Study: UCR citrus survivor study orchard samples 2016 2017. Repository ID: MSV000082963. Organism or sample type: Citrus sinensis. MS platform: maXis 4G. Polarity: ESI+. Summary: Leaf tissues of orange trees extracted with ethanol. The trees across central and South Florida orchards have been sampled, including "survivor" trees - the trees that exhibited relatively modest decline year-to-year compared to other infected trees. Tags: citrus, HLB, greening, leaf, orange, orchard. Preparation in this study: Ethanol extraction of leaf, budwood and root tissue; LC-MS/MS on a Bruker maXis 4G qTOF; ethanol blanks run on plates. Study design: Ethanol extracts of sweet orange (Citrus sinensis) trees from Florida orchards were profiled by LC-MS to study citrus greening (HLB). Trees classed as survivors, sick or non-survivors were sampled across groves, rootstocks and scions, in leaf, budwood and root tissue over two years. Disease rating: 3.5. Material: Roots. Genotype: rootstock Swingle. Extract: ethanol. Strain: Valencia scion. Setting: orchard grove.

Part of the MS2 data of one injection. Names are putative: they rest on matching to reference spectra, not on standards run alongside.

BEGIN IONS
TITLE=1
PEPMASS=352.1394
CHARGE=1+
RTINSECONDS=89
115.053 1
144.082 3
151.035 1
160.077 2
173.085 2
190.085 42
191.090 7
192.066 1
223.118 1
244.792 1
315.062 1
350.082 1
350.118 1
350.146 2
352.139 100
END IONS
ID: Likely formula C17H21NO7 ([M+H]+, ion C17H22NO7+). Likely class: Quinolines and derivatives. Confidence 0.95.
Fragment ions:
  352.139 C17H22NO7+ precursor
  190.085 C11H12NO2+
  160.077 C10H10NO+
  144.082 C10H10N+
Chance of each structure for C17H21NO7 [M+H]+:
  Cn1c(=O)cc(COC2OC(CO)C(O)C(O)C2O)c2ccccc21 (in silico) (0.09)
  Cn1c(COC2OC(CO)C(O)C(O)C2O)cc(=O)c2ccccc21 (in silico) (0.08)
  other (0.83)

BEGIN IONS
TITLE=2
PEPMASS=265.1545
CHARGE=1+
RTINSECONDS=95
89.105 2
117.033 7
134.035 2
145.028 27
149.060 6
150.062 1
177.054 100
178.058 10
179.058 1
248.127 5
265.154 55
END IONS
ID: Level 2: Feruloylputrescine | C14H20N2O3 | [M+H]+ | COc1cc(C=CC(=O)NCCCCN)ccc1O. Class: Phenylpropanoids and polyketides > Cinnamic acids and derivatives.
Fragment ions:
  265.154 C14H21N2O3+ precursor
  248.127 C14H18NO3+ (NH3 lost)
  177.054 C10H9O3+ feruloyl acylium
  149.060 C9H9O2+ (piece *C=Cc1ccc(O)c(OC)c1)
  145.028 C9H5O2+
  117.033 C8H5O+

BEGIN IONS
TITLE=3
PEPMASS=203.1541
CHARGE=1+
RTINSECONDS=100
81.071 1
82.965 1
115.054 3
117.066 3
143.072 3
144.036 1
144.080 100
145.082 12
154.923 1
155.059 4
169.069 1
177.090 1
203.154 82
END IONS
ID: The ion is C13H19N2+. Likely class: Indoles and derivatives. Confidence 1.00.
Fragment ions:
  203.154 C13H19N2+ precursor
  144.080 C10H10N+ (C3H9N lost)
Chance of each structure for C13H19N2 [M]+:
  N,N,N-trimethyltryptamine, C[N+](C)(C)CCc1c[nH]c2ccccc12 (0.30)
  other (0.70)

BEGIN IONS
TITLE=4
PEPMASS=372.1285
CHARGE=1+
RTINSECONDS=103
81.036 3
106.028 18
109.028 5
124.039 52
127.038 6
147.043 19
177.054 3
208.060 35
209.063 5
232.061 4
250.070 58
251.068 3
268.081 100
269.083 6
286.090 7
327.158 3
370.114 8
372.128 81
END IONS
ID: Likely formula C16H21NO9 ([M+H]+, ion C16H22NO9+). Confidence 0.97.
Fragment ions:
  372.128 C16H22NO9+ precursor
  286.090 C12H16NO7+ (C4H6O2 lost)
  268.081 C12H14NO6+
  250.070 C12H12NO5+
  208.060 C10H10NO4+
  147.043 C9H7O2+
  127.038 C6H7O3+
  124.039 C6H6NO2+
  109.028 C6H5O2+
  106.028 C6H4NO+
Chance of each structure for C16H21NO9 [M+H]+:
  CC(C)(OC1OC(COC(=O)c2cccnc2)C(O)C(O)C1O)C(=O)O (in silico) (0.13)
  other (0.87)

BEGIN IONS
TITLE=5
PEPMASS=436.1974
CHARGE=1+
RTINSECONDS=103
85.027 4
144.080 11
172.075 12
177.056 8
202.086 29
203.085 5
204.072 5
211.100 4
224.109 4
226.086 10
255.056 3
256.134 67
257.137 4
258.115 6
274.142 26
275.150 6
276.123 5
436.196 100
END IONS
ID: Likely formula C22H29NO8 ([M+H]+, ion C22H30NO8+). Likely class: Quinolines and derivatives. Confidence 0.92.
Fragment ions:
  436.196 C22H30NO8+ precursor
  276.123 C15H18NO4+
  275.150 C13H23O6+
  274.142 C16H20NO3+
  256.134 C16H18NO2+
  226.086 C14H12NO2+
  224.109 C15H14NO+
  203.085 C16H11+
  202.086 C12H12NO2+
  172.075 C11H10NO+
  144.080 C10H10N+
  85.027 C4H5O2+

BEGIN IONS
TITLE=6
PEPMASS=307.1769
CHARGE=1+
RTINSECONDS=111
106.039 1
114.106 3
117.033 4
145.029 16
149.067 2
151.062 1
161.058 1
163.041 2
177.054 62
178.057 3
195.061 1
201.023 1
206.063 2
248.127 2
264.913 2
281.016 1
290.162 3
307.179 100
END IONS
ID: Formula C15H22N4O3, ion [M+H]+. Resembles Feruloyl agmatine (COc1cc(C=CC(=O)NCCCCN=C(N)N)ccc1O) but not peak for peak; possibly an isomer. Compound class: Cinnamic acids and derivatives.
Fragment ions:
  307.179 C15H23N4O3+ precursor
  248.127 C14H18NO3+ (CH5N3 lost)
  177.054 C10H9O3+
  145.029 C9H5O2+
  117.033 C8H5O+

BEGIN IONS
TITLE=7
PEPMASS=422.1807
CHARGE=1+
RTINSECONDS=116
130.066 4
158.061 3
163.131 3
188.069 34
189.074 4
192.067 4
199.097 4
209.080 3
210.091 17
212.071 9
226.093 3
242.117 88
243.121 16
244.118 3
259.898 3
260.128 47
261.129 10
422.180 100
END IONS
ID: Likely formula C21H27NO8 ([M+H]+, ion C21H28NO8+). Likely class: Quinolines and derivatives. Confidence 0.91.
Fragment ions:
  422.180 C21H28NO8+ precursor
  260.128 C15H18NO3+
  242.117 C15H16NO2+
  212.071 C13H10NO2+
  210.091 C14H12NO+
  199.097 C10H15O4+
  192.067 C10H10NO3+
  188.069 C11H10NO2+
Chance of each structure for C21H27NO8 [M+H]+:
  COc1c2c(nc3ccccc13)OC(C)(C)C(OC1OC(CO)C(O)C(O)C1O)C2 (in silico) (0.12)
  other (0.88)

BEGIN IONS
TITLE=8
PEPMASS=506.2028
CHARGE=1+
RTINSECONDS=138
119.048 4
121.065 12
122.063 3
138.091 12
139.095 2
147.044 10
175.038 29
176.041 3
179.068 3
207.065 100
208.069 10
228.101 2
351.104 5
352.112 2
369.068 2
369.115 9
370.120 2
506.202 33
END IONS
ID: Likely formula C25H31NO10 ([M+H]+, ion C25H32NO10+). Confidence 0.98.
Fragment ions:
  506.202 C25H32NO10+ precursor
  369.115 C17H21O9+
  351.104 C17H19O8+
  207.065 C11H11O4+
  175.038 C10H7O3+
  147.044 C9H7O2+
  138.091 C8H12NO+
  121.065 C8H9O+
  119.048 C8H7O+
Chance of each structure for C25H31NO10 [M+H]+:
  COc1cc(C=CC(=O)OCC2OC(Oc3ccc(CCN)cc3)C(O)C(O)C2O)cc(OC)c1O (in silico) (0.19)
  other (0.81)

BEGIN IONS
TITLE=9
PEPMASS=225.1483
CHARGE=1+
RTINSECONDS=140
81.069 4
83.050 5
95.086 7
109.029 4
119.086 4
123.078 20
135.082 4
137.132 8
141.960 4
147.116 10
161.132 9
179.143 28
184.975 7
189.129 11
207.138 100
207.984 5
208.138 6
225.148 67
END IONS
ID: The ion is C13H21O3+. Confidence 1.00.
Fragment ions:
  225.148 C13H21O3+ precursor
  207.138 C13H19O2+ (H2O lost)
  179.143 C12H19O+ (CH2O2 lost)
  161.132 C12H17+ (CH2O2 + H2O lost)
  147.116 C11H15+ (C2H6O3 lost)
  137.132 C10H17+ (C3H4O3 lost)
  95.086 C7H11+
  83.050 C5H7O+

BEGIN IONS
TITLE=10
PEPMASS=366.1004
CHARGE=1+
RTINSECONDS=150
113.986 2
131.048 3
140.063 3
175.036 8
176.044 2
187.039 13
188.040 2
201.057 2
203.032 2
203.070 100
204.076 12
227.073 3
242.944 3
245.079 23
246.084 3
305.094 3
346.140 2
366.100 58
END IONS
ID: The ion is C17H20NO6S+. Likely class: Coumarins and derivatives. Confidence 0.98.
Fragment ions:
  366.100 C17H20NO6S+ precursor
  245.079 C14H13O4+
  203.070 C12H11O3+
  187.039 C11H7O3+

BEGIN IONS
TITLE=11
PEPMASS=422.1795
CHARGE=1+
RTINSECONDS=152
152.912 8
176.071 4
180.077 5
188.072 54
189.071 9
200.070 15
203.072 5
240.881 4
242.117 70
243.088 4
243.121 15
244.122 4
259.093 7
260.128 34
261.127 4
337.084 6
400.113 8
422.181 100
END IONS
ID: Likely formula C21H27NO8 ([M+H]+, ion C21H28NO8+). Likely class: Quinolines and derivatives. Confidence 0.93.
Fragment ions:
  422.181 C21H28NO8+ precursor
  261.127 C19H17O+
  260.128 C15H18NO3+
  242.117 C15H16NO2+
  200.070 C12H10NO2+
  189.071 C15H9+
  188.072 C11H10NO2+
  176.071 C10H10NO2+

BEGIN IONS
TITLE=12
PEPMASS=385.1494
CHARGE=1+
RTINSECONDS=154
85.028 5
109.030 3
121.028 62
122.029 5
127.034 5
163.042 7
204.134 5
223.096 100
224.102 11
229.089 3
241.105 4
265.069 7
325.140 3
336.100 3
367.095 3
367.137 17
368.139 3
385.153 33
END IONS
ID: The ion is C18H25O9+. Confidence 0.99.
Fragment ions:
  385.153 C18H25O9+ precursor
  367.137 C18H23O8+ (H2O lost)
  265.069 C13H13O6+
  223.096 C12H15O4+
  121.028 C7H5O2+
  85.028 C4H5O2+

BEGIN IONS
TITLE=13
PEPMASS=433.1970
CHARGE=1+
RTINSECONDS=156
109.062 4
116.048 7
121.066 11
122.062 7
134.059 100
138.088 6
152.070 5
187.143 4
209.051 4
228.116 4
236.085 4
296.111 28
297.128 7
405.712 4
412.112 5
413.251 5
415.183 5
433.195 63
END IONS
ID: Likely formula C22H28N2O7 ([M+H]+, ion C22H29N2O7+). Likely class: Benzene and substituted derivatives. Confidence 0.92.
Fragment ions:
  433.195 C22H29N2O7+ precursor
  415.183 C22H27N2O6+ (H2O lost)
  296.111 C14H18NO6+
  187.143 C9H19N2O2+
  152.070 C8H10NO2+
  134.059 C8H8NO+
  121.066 C8H9O+
  116.048 C8H6N+
Chance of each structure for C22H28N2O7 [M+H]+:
  CNc1ccccc1C(=O)OCC1OC(Oc2ccc(CCN)cc2)C(O)C(O)C1O (in silico) (0.19)
  other (0.81)

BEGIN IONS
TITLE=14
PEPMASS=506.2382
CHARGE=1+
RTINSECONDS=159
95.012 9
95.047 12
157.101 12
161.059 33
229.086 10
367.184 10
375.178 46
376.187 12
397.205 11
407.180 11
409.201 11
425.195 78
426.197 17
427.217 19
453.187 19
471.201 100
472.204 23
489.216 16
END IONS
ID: Likely formula C26H32O9 ([M+NH4]+, ion C26H36NO9+). Confidence 0.95.
Fragment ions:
  471.201 C26H31O8+ (H2O + NH3 lost)
  453.187 C26H29O7+ (2 H2O + NH3 lost)
  425.195 C25H29O6+ (CH7NO3 lost)
  409.201 C25H29O5+ (CH7NO4 lost)
  375.178 C21H27O6+
  229.086 C14H13O3+
  161.059 C10H9O2+
  157.101 C12H13+
  95.012 C5H3O2+
Chance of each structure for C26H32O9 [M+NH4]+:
  Limonoate A-ring-lactone, CC1(C)OC2CC(=O)OCC23C1CC(=O)C1(C)C3CCC(C)(C(O)c2ccoc2)C12OC2C(=O)O (0.07)
  CC1(C)OC(=O)CC(O)C2(C)C1CC(=O)C1(C)C2C(O)CC2(C)C(c3ccoc3)OC(=O)C3OC321 (0.04)
  other (0.89)

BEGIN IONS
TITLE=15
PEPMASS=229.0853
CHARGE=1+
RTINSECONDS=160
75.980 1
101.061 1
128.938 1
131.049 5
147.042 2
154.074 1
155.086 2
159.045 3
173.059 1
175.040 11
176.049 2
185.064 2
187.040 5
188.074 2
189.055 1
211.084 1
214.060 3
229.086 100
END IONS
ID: The ion is C14H13O3+. Likely class: Coumarins and derivatives. Confidence 0.99.
Fragment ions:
  229.086 C14H13O3+ precursor
  189.055 C11H9O3+ (C3H4 lost)
  187.040 C11H7O3+ (C3H6 lost)
  175.040 C10H7O3+ (C4H6 lost)
  173.059 C11H9O2+ (C3H4O lost)
  159.045 C10H7O2+ (C4H6O lost)
  155.086 C12H11+ (C2H2O3 lost)
  131.049 C9H7O+ (C5H6O2 lost)

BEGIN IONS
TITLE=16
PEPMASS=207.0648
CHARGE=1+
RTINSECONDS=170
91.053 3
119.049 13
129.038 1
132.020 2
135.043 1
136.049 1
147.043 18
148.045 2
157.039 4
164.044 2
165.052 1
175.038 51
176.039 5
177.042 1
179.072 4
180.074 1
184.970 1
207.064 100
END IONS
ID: The ion is C11H11O4+. Likely class: Cinnamic acids and derivatives. Confidence 1.00.
Fragment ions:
  207.064 C11H11O4+ precursor
  175.038 C10H7O3+ (CH4O lost)
  147.043 C9H7O2+ (C2H4O2 lost)
  119.049 C8H7O+ (C3H4O3 lost)
  91.053 C7H7+

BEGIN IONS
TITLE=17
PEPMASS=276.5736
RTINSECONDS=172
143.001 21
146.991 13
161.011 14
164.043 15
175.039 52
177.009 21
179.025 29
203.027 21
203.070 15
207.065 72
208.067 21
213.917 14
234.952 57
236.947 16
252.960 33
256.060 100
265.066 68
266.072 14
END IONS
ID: Not annotated.

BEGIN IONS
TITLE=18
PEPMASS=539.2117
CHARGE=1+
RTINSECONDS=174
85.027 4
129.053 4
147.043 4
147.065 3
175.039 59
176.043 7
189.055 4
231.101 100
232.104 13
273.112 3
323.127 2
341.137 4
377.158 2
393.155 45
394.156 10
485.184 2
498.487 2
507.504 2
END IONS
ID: Likely formula C26H34O12 ([M+H]+, ion C26H35O12+). Likely class: Coumarins and derivatives. Confidence 0.96.
Fragment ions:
  393.155 C20H25O8+
  231.101 C14H15O3+
  189.055 C11H9O3+
  175.039 C10H7O3+
  129.053 C6H9O3+
  85.027 C4H5O2+
Chance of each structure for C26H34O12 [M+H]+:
  CC(C)=CCc1c(OC2OC(COC3OC(C)C(O)C(O)C3O)C(O)C(O)C2O)ccc2ccc(=O)oc12 (in silico) (0.18)
  other (0.82)

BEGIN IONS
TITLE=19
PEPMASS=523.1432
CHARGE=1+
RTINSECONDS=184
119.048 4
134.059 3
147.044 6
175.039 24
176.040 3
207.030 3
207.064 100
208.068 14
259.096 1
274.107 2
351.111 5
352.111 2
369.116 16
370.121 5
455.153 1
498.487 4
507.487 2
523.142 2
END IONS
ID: Likely formula C24H26O13 ([M+H]+, ion C24H27O13+). Likely class: Organooxygen compounds. Confidence 0.98.
Fragment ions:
  523.142 C24H27O13+ precursor
  369.116 C17H21O9+
  207.064 C11H11O4+
  175.039 C10H7O3+
  147.044 C9H7O2+
  119.048 C8H7O+

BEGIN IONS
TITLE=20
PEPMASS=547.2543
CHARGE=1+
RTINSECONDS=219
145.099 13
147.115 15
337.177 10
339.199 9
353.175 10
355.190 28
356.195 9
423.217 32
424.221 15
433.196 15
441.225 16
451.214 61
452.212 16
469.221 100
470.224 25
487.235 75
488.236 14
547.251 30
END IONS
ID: The ion is C29H39O10+. Confidence 0.99.
Fragment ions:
  547.251 C29H39O10+ precursor
  487.235 C27H35O8+ (C2H4O2 lost)
  469.221 C27H33O7+ (C2H6O3 lost)
  451.214 C27H31O6+ (C2H8O4 lost)
  441.225 C26H33O6+
  423.217 C26H31O5+
  355.190 C22H27O4+
  353.175 C22H25O4+
  339.199 C15H31O8+
  337.177 C22H25O3+

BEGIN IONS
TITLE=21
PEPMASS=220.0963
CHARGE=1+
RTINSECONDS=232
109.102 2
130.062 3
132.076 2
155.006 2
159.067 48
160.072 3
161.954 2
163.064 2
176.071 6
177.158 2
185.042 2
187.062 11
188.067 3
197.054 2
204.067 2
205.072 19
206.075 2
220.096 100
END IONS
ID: The ion is C12H14NO3+. Confidence 1.00.
Fragment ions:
  220.096 C12H14NO3+ precursor
  176.071 C10H10NO2+ (C2H4O lost)

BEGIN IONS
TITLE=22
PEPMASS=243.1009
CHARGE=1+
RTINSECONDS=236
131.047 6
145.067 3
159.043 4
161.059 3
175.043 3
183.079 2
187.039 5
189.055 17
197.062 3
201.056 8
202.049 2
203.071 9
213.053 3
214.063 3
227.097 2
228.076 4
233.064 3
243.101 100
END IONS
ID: The ion is C15H15O3+. Likely class: Coumarins and derivatives. Confidence 0.99.
Fragment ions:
  243.101 C15H15O3+ precursor
  213.053 C13H9O3+ (C2H6 lost)
  203.071 C12H11O3+ (C3H4 lost)
  201.056 C12H9O3+ (C3H6 lost)
  189.055 C11H9O3+ (C4H6 lost)
  187.039 C11H7O3+ (C4H8 lost)
  183.079 C13H11O+ (C2H4O2 lost)
  161.059 C10H9O2+ (C5H6O lost)
  159.043 C10H7O2+ (C5H8O lost)

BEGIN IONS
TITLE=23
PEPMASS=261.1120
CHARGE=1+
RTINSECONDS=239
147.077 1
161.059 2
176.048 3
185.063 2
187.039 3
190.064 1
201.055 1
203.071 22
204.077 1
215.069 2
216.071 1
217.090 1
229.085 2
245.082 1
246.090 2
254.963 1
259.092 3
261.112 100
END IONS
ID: The ion is C15H17O4+. Confidence 0.94.
Fragment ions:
  261.112 C15H17O4+ precursor
  245.082 C14H13O4+ (CH4 lost)
  229.085 C14H13O3+ (CH4O lost)
  215.069 C13H11O3+ (C2H6O lost)
  203.071 C12H11O3+ (C3H6O lost)
  201.055 C12H9O3+ (C3H8O lost)
  187.039 C11H7O3+ (C4H10O lost)
  161.059 C10H9O2+

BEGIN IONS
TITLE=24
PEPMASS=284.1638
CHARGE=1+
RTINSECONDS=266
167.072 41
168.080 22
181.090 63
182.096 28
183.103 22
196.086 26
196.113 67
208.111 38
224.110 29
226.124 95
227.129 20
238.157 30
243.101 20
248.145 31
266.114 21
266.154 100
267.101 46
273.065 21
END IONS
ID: The ion is C18H22NO2+. Confidence 0.98.
Fragment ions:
  266.154 C18H20NO+ (H2O lost)
  248.145 C18H18N+ (2 H2O lost)
  238.157 C17H20N+ (CH2O2 lost)
  226.124 C15H16NO+ (C3H6O lost)
  208.111 C15H14N+ (C3H8O2 lost)
  196.113 C14H14N+ (C4H8O2 lost)
  182.096 C13H12N+
  168.080 C12H10N+

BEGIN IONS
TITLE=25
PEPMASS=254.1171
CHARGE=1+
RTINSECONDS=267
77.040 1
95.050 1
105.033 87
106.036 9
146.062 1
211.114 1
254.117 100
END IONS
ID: The ion is C16H16NO2+. Confidence 0.98.
Fragment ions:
  254.117 C16H16NO2+ precursor
  105.033 C7H5O+

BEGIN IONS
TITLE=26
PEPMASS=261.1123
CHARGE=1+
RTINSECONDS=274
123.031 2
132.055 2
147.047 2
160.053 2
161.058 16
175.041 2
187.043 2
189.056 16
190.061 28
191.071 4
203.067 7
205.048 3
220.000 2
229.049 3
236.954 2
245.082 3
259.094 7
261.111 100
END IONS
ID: Likely formula C15H16O4 ([M+H]+, ion C15H17O4+). Likely class: Coumarins and derivatives. Confidence 0.93.
Fragment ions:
  261.111 C15H17O4+ precursor
  245.082 C14H13O4+ (CH4 lost)
  205.048 C11H9O4+ (C4H8 lost)
  191.071 C11H11O3+ (C4H6O lost)
  189.056 C11H9O3+ (C4H8O lost)
  161.058 C10H9O2+
Chance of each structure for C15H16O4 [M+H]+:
  COc1cc2oc(=O)ccc2cc1CC1OC1(C)C (0.06)
  COc1cc2oc(=O)ccc2cc1CC(=O)C(C)C (0.04)
  other (0.90)

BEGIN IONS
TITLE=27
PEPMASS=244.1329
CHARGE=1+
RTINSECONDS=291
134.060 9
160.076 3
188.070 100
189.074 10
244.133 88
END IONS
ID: Likely formula C15H17NO2 ([M+H]+, ion C15H18NO2+). Likely class: Quinolines and derivatives. Confidence 0.99.
Fragment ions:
  244.133 C15H18NO2+ precursor
  188.070 C11H10NO2+ (C4H8 lost)
  134.060 C8H8NO+
Chance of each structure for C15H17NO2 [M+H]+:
  Cn1c(=O)c2c(c3ccccc31)OC(C)(C)CC2 (0.20)
  other (0.80)

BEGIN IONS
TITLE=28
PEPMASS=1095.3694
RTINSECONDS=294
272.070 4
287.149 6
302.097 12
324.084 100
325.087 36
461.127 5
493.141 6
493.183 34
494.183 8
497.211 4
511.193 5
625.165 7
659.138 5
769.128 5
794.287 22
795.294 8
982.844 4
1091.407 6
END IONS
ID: Unknown.

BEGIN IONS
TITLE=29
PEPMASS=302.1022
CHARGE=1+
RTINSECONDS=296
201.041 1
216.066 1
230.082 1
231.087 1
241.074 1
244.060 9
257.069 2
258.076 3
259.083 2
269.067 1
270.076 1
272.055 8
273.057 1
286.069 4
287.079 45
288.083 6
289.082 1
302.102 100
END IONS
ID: Likely formula C16H15NO5 ([M+H]+, ion C16H16NO5+). Likely class: Quinolines and derivatives. Confidence 1.00.
Fragment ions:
  302.102 C16H16NO5+ precursor
  286.069 C15H12NO5+ (CH4 lost)
  272.055 C14H10NO5+ (C2H6 lost)
  258.076 C14H12NO4+ (C2H4O lost)
  244.060 C13H10NO4+ (C3H6O lost)
Chance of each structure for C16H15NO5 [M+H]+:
  Citpressine I, COc1cc(O)c2c(=O)c3ccc(O)c(OC)c3n(C)c2c1 (0.32)
  grandisine I, COc1cc(O)c2c(=O)c3ccc(OC)c(O)c3n(C)c2c1 (0.09)
  other (0.59)
